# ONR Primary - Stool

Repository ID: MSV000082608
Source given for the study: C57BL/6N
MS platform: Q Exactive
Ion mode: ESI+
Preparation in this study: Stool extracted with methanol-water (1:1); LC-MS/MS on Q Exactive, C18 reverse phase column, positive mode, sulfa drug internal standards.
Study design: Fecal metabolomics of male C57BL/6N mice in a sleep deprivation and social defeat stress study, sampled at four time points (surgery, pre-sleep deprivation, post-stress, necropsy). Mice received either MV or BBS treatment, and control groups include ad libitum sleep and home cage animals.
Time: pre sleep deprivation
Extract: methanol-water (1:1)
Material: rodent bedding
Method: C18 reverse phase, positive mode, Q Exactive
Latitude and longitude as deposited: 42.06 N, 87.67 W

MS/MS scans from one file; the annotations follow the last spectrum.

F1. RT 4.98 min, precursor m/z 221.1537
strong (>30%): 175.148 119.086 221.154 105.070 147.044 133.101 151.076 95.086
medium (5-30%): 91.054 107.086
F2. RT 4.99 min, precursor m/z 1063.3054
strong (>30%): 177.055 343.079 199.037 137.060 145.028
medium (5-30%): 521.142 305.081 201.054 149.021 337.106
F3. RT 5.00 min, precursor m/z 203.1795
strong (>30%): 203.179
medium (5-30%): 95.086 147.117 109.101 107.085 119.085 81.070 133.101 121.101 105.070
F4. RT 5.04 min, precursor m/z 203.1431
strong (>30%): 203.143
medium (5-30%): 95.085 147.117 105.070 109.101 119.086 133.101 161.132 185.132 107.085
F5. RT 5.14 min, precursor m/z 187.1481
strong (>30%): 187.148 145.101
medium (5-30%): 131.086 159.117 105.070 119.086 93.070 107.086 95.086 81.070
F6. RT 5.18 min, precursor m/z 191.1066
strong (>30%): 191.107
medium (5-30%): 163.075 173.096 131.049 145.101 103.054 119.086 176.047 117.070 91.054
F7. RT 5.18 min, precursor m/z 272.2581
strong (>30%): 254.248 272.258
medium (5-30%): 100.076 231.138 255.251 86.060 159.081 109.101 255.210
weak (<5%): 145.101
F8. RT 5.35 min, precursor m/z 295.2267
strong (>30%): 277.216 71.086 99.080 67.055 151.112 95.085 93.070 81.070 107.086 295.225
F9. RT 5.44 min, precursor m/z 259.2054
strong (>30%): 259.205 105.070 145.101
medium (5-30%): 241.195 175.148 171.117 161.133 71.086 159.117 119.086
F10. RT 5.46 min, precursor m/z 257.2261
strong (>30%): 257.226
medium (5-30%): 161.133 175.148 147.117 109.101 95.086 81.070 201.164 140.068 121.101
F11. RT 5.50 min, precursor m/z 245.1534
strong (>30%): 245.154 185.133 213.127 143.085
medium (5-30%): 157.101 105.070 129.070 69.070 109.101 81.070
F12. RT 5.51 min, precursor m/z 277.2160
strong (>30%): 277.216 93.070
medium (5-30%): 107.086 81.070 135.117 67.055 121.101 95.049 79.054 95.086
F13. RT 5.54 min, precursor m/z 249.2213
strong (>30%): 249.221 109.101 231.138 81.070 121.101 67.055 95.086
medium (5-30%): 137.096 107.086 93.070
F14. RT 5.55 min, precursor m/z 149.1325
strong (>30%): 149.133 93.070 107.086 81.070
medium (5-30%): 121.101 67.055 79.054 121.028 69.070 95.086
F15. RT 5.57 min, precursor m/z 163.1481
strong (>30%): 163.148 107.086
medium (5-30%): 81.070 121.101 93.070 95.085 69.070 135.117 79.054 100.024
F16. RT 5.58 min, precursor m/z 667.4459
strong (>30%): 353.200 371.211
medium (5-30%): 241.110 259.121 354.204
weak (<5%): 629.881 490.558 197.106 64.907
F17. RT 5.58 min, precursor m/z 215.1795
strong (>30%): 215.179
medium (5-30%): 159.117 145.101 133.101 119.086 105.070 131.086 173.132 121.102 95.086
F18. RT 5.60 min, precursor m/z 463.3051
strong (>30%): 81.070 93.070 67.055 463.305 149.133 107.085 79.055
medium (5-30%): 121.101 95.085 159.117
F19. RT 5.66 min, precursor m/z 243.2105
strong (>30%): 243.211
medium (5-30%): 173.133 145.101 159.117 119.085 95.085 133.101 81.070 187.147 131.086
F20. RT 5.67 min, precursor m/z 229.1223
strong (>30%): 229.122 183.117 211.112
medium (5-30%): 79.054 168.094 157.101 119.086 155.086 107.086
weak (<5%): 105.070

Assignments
F1 (221.1537): Main product ions: 175.148 C13H19+, 119.086 C9H11+, 105.070 C8H9+. Ion formula C14H21O2+; adduct and structure open.
F2 (1063.3054): No annotation.
F3 (203.1795): Ion formula C15H23+; adduct and structure open.
F4 (203.1431): Ion formula C14H19O+; adduct and structure open.
F5 (187.1481): Fragment formulas: 159.117 C12H15+, 145.101 C11H13+, 131.086 C10H11+. Ion formula C14H19+; adduct and structure open.
F6 (191.1066): Ion formula C12H15O2+; adduct and structure open.
F7 (272.2581): C16H34NO2+; most likely C16H33NO2 as [M+H]+. No structure assigned.
Candidates for C16H33NO2 [M+H]+, with the chance of each: 0.11 CCCCCCCCCCCCN1CCOC(O)C1 (in silico) | 0.89 other
F8 (295.2267): Ion formula C18H31O3+; adduct and structure open.
F9 (259.2054): Fragments: 241.195 C18H25+, 145.101 C11H13+, 105.070 C8H9+. Ion formula C18H27O+; adduct and structure open.
F10 (257.2261): Fragments: 175.148 C13H19+, 161.133 C12H17+, 147.117 C11H15+, 109.101 C8H13+, 95.086 C7H11+, 81.070 C6H9+. Ion formula C19H29+; adduct and structure open.
F11 (245.1534): Fragment formulas: 213.127 C15H17O+, 185.133 C14H17+, 143.085 C11H11+. Ion formula C16H21O2+; adduct and structure open.
F12 (277.2160): Ion formula C18H29O2+; adduct and structure open.
F13 (249.2213): Ion formula C17H29O+; adduct and structure open.
F14 (149.1325): Ion formula C11H17+; adduct and structure open.
F15 (163.1481): Ion formula C12H19+; adduct and structure open.
F16 (667.4459): No confident match or formula.
F17 (215.1795): Ion formula C16H23+; adduct and structure open.
F18 (463.3051): Ion formula C27H43O6+; adduct and structure open.
F19 (243.2105): Main product ions: 173.133 C13H17+, 159.117 C12H15+, 145.101 C11H13+. Ion formula C18H27+; adduct and structure open.
F20 (229.1223): Fragments: 211.112 C15H15O+, 183.117 C14H15+. Ion formula C15H17O2+; adduct and structure open.
